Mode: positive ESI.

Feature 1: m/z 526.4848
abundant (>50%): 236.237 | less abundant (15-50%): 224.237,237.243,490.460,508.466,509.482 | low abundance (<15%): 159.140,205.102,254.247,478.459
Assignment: Ion formula C32H64NO4+; adduct and structure open. Retention time: 9.0 min.
Assigned peaks: 224.237 C15H30N+ | 236.237 C16H30N+ | 254.247 C16H32NO+ | 478.459 C31H60NO2+ | 490.460 C32H60NO2+

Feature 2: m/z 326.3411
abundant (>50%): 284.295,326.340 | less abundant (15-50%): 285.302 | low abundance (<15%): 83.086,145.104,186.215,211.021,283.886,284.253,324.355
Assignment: Ion formula C21H44NO+; adduct and structure open. Retention time: 8.4 min.
Assigned peaks: 83.086 C6H11+ | 284.295 C18H38NO+ | 326.340 C21H44NO+ precursor
Chance of each structure for C21H43NO [M+H]+: 16-methyl-N-propan-2-ylheptadecanamide, CC(C)CCCCCCCCCCCCCCC(=O)NC(C)C 6% | N-propan-2-yloctadecanamide, CCCCCCCCCCCCCCCCCC(=O)NC(C)C 5% | other 89%

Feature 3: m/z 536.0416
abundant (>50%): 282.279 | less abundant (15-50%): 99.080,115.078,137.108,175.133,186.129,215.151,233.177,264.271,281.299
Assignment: No annotation. Retention time: 8.8 min.

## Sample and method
Species: Homo sapiens
MS platform: maXis
Study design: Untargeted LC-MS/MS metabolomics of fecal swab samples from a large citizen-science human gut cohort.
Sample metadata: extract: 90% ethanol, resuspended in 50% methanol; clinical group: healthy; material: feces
Project: AmericanGut3K dataset
Keywords: Fecal
